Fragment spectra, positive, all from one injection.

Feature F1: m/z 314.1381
[268.0960, 999] = C16H14NO3+ loss of C2H6O,
[286.1064, 307] = C16H16NO4+ loss of C2H4,
[91.0545, 194] = C7H7+,
[269.0992, 180],
[212.1066, 147] = C14H14NO+,
[184.1117, 86] = C13H14N+,
[149.0230, 65] = C8H5O3+,
[287.1095, 53],
[314.1367, 26] = precursor,
[213.1099, 23],
[312.3616, 16],
[57.0705, 15],
[92.0578, 13],
[185.1160, 11]
ID: The ion is C18H20NO4+. Likely class: Coumarins and derivatives. Estimated probability 1.00. Observed at 3.4 min.

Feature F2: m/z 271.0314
[156.0111, 999] = C6H6NO2S+,
[108.0445, 592] = C6H6NO+,
[271.0316, 345] = precursor,
[92.0498, 340] = C6H6N+,
[254.2467, 316],
[116.0278, 221] = C3H6N3S+,
[269.0995, 186],
[57.0706, 149],
[68.0500, 117],
[148.0863, 108],
[124.0868, 105],
[100.0759, 100],
[110.0602, 95] = C6H8NO+,
[157.0138, 93]
ID: Formula C9H10N4O2S2, ion [M+H]+. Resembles sulfamethizole (Cc1nnc(NS(=O)(=O)c2ccc(N)cc2)s1) but not peak for peak; possibly an isomer. (Benzenoids / Benzene and substituted derivatives). Observed at 3.8 min.

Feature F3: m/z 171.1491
[171.1488, 999] = precursor,
[72.0449, 923] = C3H6NO+ loss of C6H13N,
[89.0712, 850] = C3H9N2O+ loss of C6H10,
[93.0576, 668] = C6H7N+•,
[92.0497, 461] = C6H6N+ loss of C3H13NO,
[83.0859, 247] = C6H11+ loss of C3H8N2O,
[55.0549, 192] = C4H7+,
[86.0968, 146] = C5H12N+ loss of C4H7NO,
[130.0499, 77],
[84.0447, 76] = C4H6NO+ loss of C5H13N,
[94.0610, 46],
[70.9231, 39],
[132.1018, 35],
[73.0482, 23]
ID: C9H19N2O+; most likely C9H18N2O as [M+H]+. No structure assigned. Estimated probability 0.90. Observed at 3.8 min.
Candidates for C9H18N2O [M+H]+, with the chance of each: 3-Cyclohexyl-1,1-dimethylurea, CN(C)C(=O)NC1CCCCC1: 0.36; none of these: 0.64

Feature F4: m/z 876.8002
[577.5185, 999] = C37H69O4+,
[603.5333, 829] = C39H71O4+,
[81.0703, 659] = C6H9+,
[95.0858, 616] = C7H11+,
[67.0548, 573] = C5H7+,
[69.0705, 353] = C5H9+,
[578.5251, 351],
[575.4965, 340],
[83.0859, 292] = C6H11+,
[71.0861, 274] = C5H11+,
[576.5054, 229],
[109.1012, 212] = C8H13+,
[604.5370, 201],
[579.5314, 177]
ID: Lipid: TG 52:2 (C55H102O6, [M+NH4]+). Observed at 3.7 min.

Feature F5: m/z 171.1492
[171.1489, 999] = precursor,
[72.0449, 973] = C3H6NO+ loss of C6H13N,
[89.0713, 804] = C3H9N2O+ loss of C6H10,
[93.0576, 669] = C6H7N+•,
[92.0498, 551] = C6H6N+ loss of C3H13NO,
[83.0859, 271] = C6H11+ loss of C3H8N2O,
[55.0549, 168] = C4H7+,
[86.0968, 168] = C5H12N+ loss of C4H7NO,
[84.0449, 135] = C4H6NO+ loss of C5H13N,
[130.0498, 86],
[132.1019, 41],
[153.0696, 40],
[73.0482, 37],
[65.0391, 19]
ID: C9H19N2O+; most likely C9H18N2O as [M+H]+. No structure assigned. Estimated probability 0.90. Observed at 3.7 min.
Candidates for C9H18N2O [M+H]+, with the chance of each: 3-Cyclohexyl-1,1-dimethylurea, CN(C)C(=O)NC1CCCCC1: 0.36; none of these: 0.64

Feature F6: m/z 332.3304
[91.0545, 999] = C7H7+,
[332.3308, 915] = precursor,
[58.0658, 351] = C3H8N+,
[57.0705, 281] = C4H9+,
[240.2679, 220] = C16H34N+ loss of C7H8,
[95.0860, 192] = C7H11+,
[71.0861, 163] = C5H11+,
[151.0963, 149],
[89.0600, 141],
[135.1166, 90] = C10H15+,
[93.0700, 74] = C7H9+,
[88.0217, 69],
[83.0858, 67] = C6H11+,
[107.0858, 66] = C8H11+
ID: Benzyl-dimethyl-tetradecylammonium, CCCCCCCCCCCCCC[N+](C)(C)Cc1ccccc1 or a close isomer (C23H42N, [M]+). Likely class: Benzene and substituted derivatives. Estimated probability 0.94. Observed at 3.2 min.
Candidates for C23H42N [M]+, with the chance of each: Benzyl-dimethyl-tetradecylammonium, CCCCCCCCCCCCCC[N+](C)(C)Cc1ccccc1: 0.46; none of these: 0.54

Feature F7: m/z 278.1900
[278.1896, 999] = precursor,
[91.0545, 485] = C7H7+,
[105.0701, 350] = C8H9+,
[117.0699, 348] = C9H9+,
[233.1320, 232] = C18H17+ loss of C2H7N,
[191.0852, 188] = C15H11+ loss of C5H13N,
[84.0811, 128] = C5H10N+,
[204.0433, 127],
[218.1087, 109] = C17H14+•,
[205.1009, 108] = C16H13+ loss of C4H11N,
[124.0869, 96],
[155.0853, 94] = C12H11+,
[234.1353, 64],
[108.0446, 64]
ID: The ion is C20H24N+. Likely class: Dibenzocycloheptenes. Estimated probability 1.00. Observed at 3.3 min.

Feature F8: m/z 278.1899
[278.1896, 999] = precursor,
[91.0545, 406] = C7H7+,
[105.0701, 323] = C8H9+,
[117.0699, 307] = C9H9+,
[233.1320, 285] = C18H17+ loss of C2H7N,
[191.0852, 183] = C15H11+ loss of C5H13N,
[204.0433, 121],
[84.0811, 110] = C5H10N+,
[124.0869, 103],
[218.1084, 94] = C17H14+•,
[155.0853, 92] = C12H11+,
[205.1009, 90] = C16H13+ loss of C4H11N,
[108.0446, 65],
[179.0851, 59] = C14H11+ loss of C6H13N
ID: The ion is C20H24N+. Likely class: Dibenzocycloheptenes. Estimated probability 1.00. Observed at 3.6 min.

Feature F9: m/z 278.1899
[278.1895, 999] = precursor,
[91.0545, 420] = C7H7+,
[117.0699, 318] = C9H9+,
[105.0700, 306] = C8H9+,
[233.1319, 265] = C18H17+ loss of C2H7N,
[191.0851, 183] = C15H11+ loss of C5H13N,
[124.0868, 125],
[204.0435, 125],
[84.0811, 121] = C5H10N+,
[218.1085, 103] = C17H14+•,
[205.1006, 99] = C16H13+ loss of C4H11N,
[155.0853, 94] = C12H11+,
[108.0445, 92],
[156.0111, 62]
ID: The ion is C20H24N+. Likely class: Dibenzocycloheptenes. Estimated probability 1.00. Observed at 3.8 min.

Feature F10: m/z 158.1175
[112.1122, 999] = C7H14N+ loss of CH2O2,
[72.0813, 974] = C4H10N+ loss of C4H6O2,
[69.0704, 606] = C5H9+ loss of C3H7NO2,
[86.0967, 601] = C5H12N+ loss of C3H4O2,
[70.0657, 405] = C4H8N+ loss of C4H8O2,
[158.1170, 393] = precursor,
[115.9640, 374],
[102.0916, 364] = C5H12NO+ loss of C3H4O,
[56.0501, 345] = C3H6N+,
[112.0758, 340] = C6H10NO+ loss of C2H6O,
[135.9816, 329],
[74.0241, 269] = C2H4NO2+ loss of C6H12,
[102.0551, 269] = C4H8NO2+ loss of C4H8,
[118.0862, 231] = C5H12NO2+ loss of C3H4
ID: C8H16NO2+; most likely C8H15NO2 as [M+H]+. No structure assigned. Likely class: Carboxylic acids and derivatives. Estimated probability 0.93. Observed at 3.3 min.

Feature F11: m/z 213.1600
[88.0760, 999] = C4H10NO+,
[192.0190, 347],
[114.0663, 342],
[213.1585, 339] = precursor,
[70.0656, 263] = C4H8N+,
[149.9402, 261],
[57.0706, 257] = C4H9+,
[83.0858, 192] = C6H11+,
[55.0549, 191] = C4H7+,
[131.9298, 178],
[81.0703, 173] = C6H9+,
[172.9562, 136],
[90.9037, 118],
[95.0859, 118] = C7H11+
ID: The ion is C11H21N2O2+. Estimated probability 0.98. Observed at 3.8 min.

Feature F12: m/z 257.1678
[239.1569, 999] = C13H23N2S+ loss of H2O,
[257.1677, 245] = precursor,
[57.0705, 134] = C4H9+,
[240.1595, 123],
[154.0554, 87],
[95.0858, 73] = C7H11+,
[168.0711, 66],
[55.0549, 62] = C4H7+,
[88.0761, 60] = C4H10NO+,
[69.0705, 60] = C5H9+,
[83.0861, 58] = C6H11+,
[81.0703, 57] = C6H9+,
[71.0860, 52] = C5H11+,
[109.1013, 33]
ID: C13H25N2OS+ fits the precursor and fragments; [M+H]+ of C13H24N2OS. Structure not assigned. Observed at 3.7 min.

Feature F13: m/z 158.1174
[112.1121, 999] = C7H14N+ loss of CH2O2,
[86.0968, 813] = C5H12N+ loss of C3H4O2,
[72.0813, 521] = C4H10N+ loss of C4H6O2,
[158.1170, 270] = precursor,
[69.0704, 254] = C5H9+ loss of C3H7NO2,
[56.0501, 245] = C3H6N+,
[102.0915, 230] = C5H12NO+ loss of C3H4O,
[135.9817, 225],
[70.0656, 220] = C4H8N+ loss of C4H8O2,
[102.0552, 207] = C4H8NO2+ loss of C4H8,
[121.9660, 124],
[112.0758, 119] = C6H10NO+ loss of C2H6O,
[118.0863, 119] = C5H12NO2+ loss of C3H4,
[62.9297, 110]
ID: C8H16NO2+; most likely C8H15NO2 as [M+H]+. No structure assigned. Estimated probability 0.84. Observed at 3.8 min.
Candidates for C8H15NO2 [M+H]+, with the chance of each: 2-(ethenylamino)-4-methylpentanoic acid, C=CNC(CC(C)C)C(=O)O: 0.12; 2-methyl-4-(2-methylpropyl)-1,3-oxazolidin-5-one, CC(C)CC1NC(C)OC1=O: 0.04; none of these: 0.84

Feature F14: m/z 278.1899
[278.1894, 999] = precursor,
[91.0545, 482] = C7H7+,
[105.0700, 388] = C8H9+,
[117.0699, 348] = C9H9+,
[233.1318, 305] = C18H17+ loss of C2H7N,
[191.0851, 206] = C15H11+ loss of C5H13N,
[84.0811, 128] = C5H10N+,
[204.0434, 119],
[218.1084, 108] = C17H14+•,
[205.1005, 103] = C16H13+ loss of C4H11N,
[124.0868, 101],
[155.0852, 90] = C12H11+,
[108.0446, 73],
[234.1351, 65]
ID: The ion is C20H24N+. Likely class: Dibenzocycloheptenes. Estimated probability 1.00. Observed at 3.4 min.

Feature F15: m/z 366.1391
[186.0758, 999] = C8H12NO4+,
[138.0547, 932] = C7H8NO2+,
[204.0860, 759] = C8H14NO5+,
[144.0652, 695] = C6H10NO3+,
[126.0548, 666] = C6H8NO2+,
[366.1354, 402] = precursor,
[98.0603, 281] = C5H8NO+,
[60.0451, 280] = C2H6NO+,
[84.0450, 264] = C4H6NO+,
[57.0707, 258] = C4H9+,
[97.0288, 242] = C5H5O2+,
[96.0448, 237] = C5H6NO+,
[95.0860, 207] = C7H11+,
[364.3557, 121]
ID: The ion is C14H24NO10+. Likely class: Organooxygen compounds. Estimated probability 1.00. Observed at 3.6 min.

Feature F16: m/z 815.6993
[184.0731, 999] = C5H15NO4P+,
[86.0968, 268] = C5H12N+,
[124.9997, 197] = C2H6O4P+,
[185.0764, 60],
[60.0814, 59] = C3H10N+,
[71.0735, 26],
[98.9844, 25],
[104.1071, 22],
[87.1001, 14]
ID: [M+H]+ of SM 42:1;O2, C47H95N2O6P (rule-based lipid annotation). Observed at 3.3 min.

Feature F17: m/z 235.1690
[235.1686, 999] = precursor,
[57.0705, 516] = C4H9+,
[213.0110, 242],
[179.1061, 210] = C11H15O2+ loss of C4H8,
[187.8823, 147],
[73.0288, 143] = C3H5O2+,
[212.8963, 133],
[189.8808, 133],
[95.0857, 126] = C7H11+,
[91.0545, 123] = C7H7+,
[210.8981, 120],
[81.0702, 112] = C6H9+,
[105.0702, 105] = C8H9+,
[217.1006, 82]
ID: The ion is C15H23O2+. Estimated probability 0.99. Observed at 3.5 min.

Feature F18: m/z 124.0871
[124.0868, 999] = precursor,
[83.0607, 71] = C4H7N2+ loss of C2H3N,
[80.0499, 35] = C5H6N+ loss of CH4N2,
[69.8773, 21],
[96.0445, 21],
[107.0603, 20] = C6H7N2+ loss of NH3,
[84.0447, 18],
[84.0558, 16] = C3H6N3+ loss of C3H4,
[95.0495, 5]
ID: The ion is C6H10N3+. Estimated probability 1.00. Observed at 3.6 min.

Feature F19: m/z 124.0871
[124.0869, 999] = precursor,
[83.0608, 98] = C4H7N2+ loss of C2H3N,
[80.0499, 72] = C5H6N+ loss of CH4N2,
[96.0447, 61],
[95.0495, 35],
[107.0603, 30] = C6H7N2+ loss of NH3,
[84.0449, 14],
[84.0560, 13] = C3H6N3+ loss of C3H4,
[79.0548, 12],
[122.0965, 12],
[81.0703, 11],
[105.0703, 10],
[78.0344, 5] = C5H4N+ loss of CH6N2,
[67.0548, 5] = C5H7+ loss of CH3N3
ID: The ion is C6H10N3+. Estimated probability 1.00. Observed at 3.2 min.

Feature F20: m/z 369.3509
[369.3502, 999] = precursor,
[81.0702, 603] = C6H9+,
[147.1167, 588] = C11H15+,
[95.0859, 501] = C7H11+,
[109.1014, 451] = C8H13+,
[161.1324, 423] = C12H17+,
[135.1166, 372] = C10H15+,
[93.0703, 317] = C7H9+,
[67.0548, 281] = C5H7+,
[69.0703, 271] = C5H9+,
[83.0858, 268] = C6H11+,
[105.0701, 266] = C8H9+,
[107.0856, 237] = C8H11+,
[57.0705, 214] = C4H9+
ID: The ion is C27H45+. Likely class: Steroids and steroid derivatives. Estimated probability 1.00. Observed at 3.8 min.

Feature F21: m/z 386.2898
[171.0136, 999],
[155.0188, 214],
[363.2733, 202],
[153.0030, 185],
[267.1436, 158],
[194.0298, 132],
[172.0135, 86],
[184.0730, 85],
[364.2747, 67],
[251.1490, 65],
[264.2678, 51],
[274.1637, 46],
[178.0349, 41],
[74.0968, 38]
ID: No confident match or formula. Observed at 3.3 min.

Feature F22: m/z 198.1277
[91.0545, 999] = C7H7+,
[74.0969, 536],
[100.0759, 183],
[198.1276, 114] = precursor,
[83.0859, 97] = C6H11+,
[69.0704, 90] = C5H9+,
[57.0705, 84] = C4H9+,
[81.0704, 75] = C6H9+,
[95.0859, 73] = C7H11+,
[55.0549, 61] = C4H7+,
[72.0449, 59],
[67.0548, 57] = C5H7+,
[92.0578, 56],
[93.0702, 44] = C7H9+
ID: The ion is C14H16N+. Estimated probability 1.00. Observed at 3.5 min.

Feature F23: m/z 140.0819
[98.0715, 999] = C4H8N3+ loss of C2H2O,
[140.0816, 848] = precursor,
[122.0712, 544] = C6H8N3+ loss of H2O,
[116.9720, 442],
[74.0969, 383],
[99.0554, 312] = C4H7N2O+ loss of C2H3N,
[70.0656, 255] = C4H8N+ loss of C2H2N2O,
[138.1025, 248],
[58.0294, 183] = C2H4NO+ loss of C4H6N2,
[95.0858, 175],
[57.0454, 154] = C2H5N2+ loss of C4H5NO,
[56.0501, 146] = C3H6N+ loss of C3H4N2O,
[94.0652, 126],
[138.0548, 122]
ID: The ion is C6H10N3O+. Estimated probability 0.99. Observed at 3.5 min.

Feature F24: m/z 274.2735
[274.2735, 999] = precursor,
[88.0759, 131],
[57.0704, 102] = C4H9+,
[70.0657, 93],
[121.0282, 47],
[81.0701, 47] = C6H9+,
[108.0446, 42],
[106.0862, 40],
[255.2497, 38],
[158.0069, 38],
[256.2623, 37],
[167.0336, 36],
[95.0860, 31] = C7H11+,
[58.0657, 31]
ID: The ion is C16H36NO2+. Estimated probability 1.00. Observed at 3.6 min.

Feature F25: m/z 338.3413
[338.3403, 999] = precursor,
[57.0705, 705] = C4H9+,
[81.0703, 689] = C6H9+,
[69.0705, 677] = C5H9+,
[95.0859, 601] = C7H11+,
[83.0859, 601] = C6H11+,
[55.0549, 558] = C4H7+,
[67.0548, 345] = C5H7+,
[97.1013, 315] = C7H13+,
[100.0759, 313] = C5H10NO+,
[109.1015, 295] = C8H13+,
[71.0860, 288] = C5H11+,
[321.3144, 253],
[111.1167, 228] = C8H15+
ID: [M+H]+ of C22H43NO. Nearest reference: FA 22:1 amide; the fit is partial. (fatty acid amide). Observed at 3.3 min.

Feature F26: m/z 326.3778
[326.3769, 999] = precursor,
[57.0706, 121] = C4H9+,
[186.2214, 120] = C12H28N+,
[90.9770, 91],
[71.0860, 35] = C5H11+,
[58.0658, 34] = C3H8N+,
[89.0600, 21],
[284.2936, 21],
[95.0857, 17],
[81.0704, 16],
[59.0497, 15],
[98.9840, 15],
[73.0285, 11],
[88.0760, 11]
ID: The ion is C22H48N+. Likely class: Organonitrogen compounds. Estimated probability 0.99. Observed at 3.8 min.

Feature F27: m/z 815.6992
[184.0731, 999] = C5H15NO4P+,
[86.0968, 275] = C5H12N+,
[124.9997, 204] = C2H6O4P+,
[185.0767, 57],
[60.0814, 54] = C3H10N+,
[98.9843, 28],
[71.0734, 25],
[104.1073, 22],
[87.1000, 16]
ID: sphingomyelin; SM 42:1;O2; C47H95N2O6P; [M+H]+. Observed at 3.5 min.

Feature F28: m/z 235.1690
[235.1686, 999] = precursor,
[57.0706, 513] = C4H9+,
[179.1063, 242] = C11H15O2+ loss of C4H8,
[213.0115, 146],
[189.8803, 135],
[187.8824, 125],
[91.0546, 115] = C7H7+,
[210.8983, 106],
[95.0857, 100] = C7H11+,
[93.0701, 93] = C7H9+,
[212.8965, 92],
[55.0549, 90] = C4H7+,
[81.0704, 90] = C6H9+,
[105.0700, 80] = C8H9+
ID: The ion is C15H23O2+. Estimated probability 1.00. Observed at 3.3 min.

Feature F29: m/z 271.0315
[156.0110, 999] = C6H6NO2S+,
[108.0445, 562] = C6H6NO+,
[271.0311, 305] = precursor,
[254.2471, 259],
[92.0498, 240] = C6H6N+,
[269.0985, 199],
[116.0277, 178] = C3H6N3S+,
[110.0602, 110] = C6H8NO+,
[57.0706, 103],
[68.0501, 101] = C4H6N+,
[148.0869, 99],
[65.0392, 97] = C5H5+,
[228.2324, 80],
[81.0704, 78]
ID: [M+H]+ of C9H10N4O2S2. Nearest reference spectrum sulfamethizole, Cc1nnc(NS(=O)(=O)c2ccc(N)cc2)s1; the fit is partial, so an isomer is as likely. Class: Benzene and substituted derivatives. Observed at 3.6 min.

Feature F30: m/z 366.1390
[138.0546, 999] = C7H8NO2+,
[186.0758, 907] = C8H12NO4+,
[144.0653, 877] = C6H10NO3+,
[204.0863, 875] = C8H14NO5+,
[126.0549, 656] = C6H8NO2+,
[96.0447, 325] = C5H6NO+,
[98.0605, 308] = C5H8NO+,
[60.0451, 300] = C2H6NO+,
[84.0448, 284] = C4H6NO+,
[366.1371, 283] = precursor,
[168.0654, 225] = C8H10NO3+,
[97.0286, 213] = C5H5O2+,
[61.0289, 176] = C2H5O2+,
[184.0726, 174] = C9H12O4+•
ID: The ion is C14H24NO10+. Likely class: Organooxygen compounds. Estimated probability 1.00. Observed at 3.2 min.

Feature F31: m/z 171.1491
[171.1488, 999] = precursor,
[72.0449, 894] = C3H6NO+ loss of C6H13N,
[89.0712, 809] = C3H9N2O+ loss of C6H10,
[93.0576, 615] = C6H7N+•,
[92.0498, 385] = C6H6N+ loss of C3H13NO,
[83.0859, 252] = C6H11+ loss of C3H8N2O,
[86.0967, 184] = C5H12N+ loss of C4H7NO,
[84.0448, 169] = C4H6NO+ loss of C5H13N,
[55.0548, 167] = C4H7+,
[130.0498, 141],
[132.1019, 41],
[94.0611, 40],
[153.0694, 38],
[73.0483, 37]
ID: C9H19N2O+; most likely C9H18N2O as [M+H]+. No structure assigned. Estimated probability 0.90. Observed at 3.5 min.
Candidates for C9H18N2O [M+H]+, with the chance of each: 3-Cyclohexyl-1,1-dimethylurea, CN(C)C(=O)NC1CCCCC1: 0.36; none of these: 0.64

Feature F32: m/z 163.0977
[163.0974, 999] = precursor,
[122.0713, 594] = C6H8N3+ loss of C2H3N,
[54.0345, 410] = C3H4N+,
[81.0452, 379] = C4H5N2+ loss of C4H6N2,
[82.0529, 349],
[83.0608, 347] = C4H7N2+ loss of C4H4N2,
[123.0793, 294] = C6H9N3+•,
[124.0870, 271] = C6H10N3+ loss of C2HN,
[148.0866, 175],
[107.0605, 163] = C6H7N2+ loss of C2H4N2,
[140.0816, 155],
[121.0638, 148] = C6H7N3+•,
[136.0863, 142] = C7H10N3+ loss of HCN,
[135.1039, 129]
ID: The ion is C8H11N4+. Estimated probability 1.00. Observed at 3.8 min.

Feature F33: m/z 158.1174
[112.1122, 999] = C7H14N+ loss of CH2O2,
[72.0813, 667] = C4H10N+ loss of C4H6O2,
[86.0968, 517] = C5H12N+ loss of C3H4O2,
[69.0704, 397] = C5H9+ loss of C3H7NO2,
[158.1171, 321] = precursor,
[56.0501, 318] = C3H6N+,
[70.0657, 298] = C4H8N+ loss of C4H8O2,
[102.0916, 270] = C5H12NO+ loss of C3H4O,
[102.0553, 209] = C4H8NO2+ loss of C4H8,
[135.9817, 202],
[112.0759, 202] = C6H10NO+ loss of C2H6O,
[118.0862, 155] = C5H12NO2+ loss of C3H4,
[72.0450, 155] = C3H6NO+ loss of C5H10O,
[57.0705, 152] = C4H9+
ID: C8H16NO2+; most likely C8H15NO2 as [M+H]+. No structure assigned. Likely class: Carboxylic acids and derivatives. Estimated probability 0.93. Observed at 3.5 min.

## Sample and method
Acquired on: Q Exactive Plus
Study design: Mice infected with Trypanosoma cruzi were treated with carnitine, benznidazole or vehicle, and compared with uninfected mice. Liver and oesophagus metabolomes were profiled at day 17 after infection to test how carnitine supplementation alters infection-induced metabolic changes.
Method: C8 column, positive mode, Q Exactive Plus
Run type: pooled QC
Project: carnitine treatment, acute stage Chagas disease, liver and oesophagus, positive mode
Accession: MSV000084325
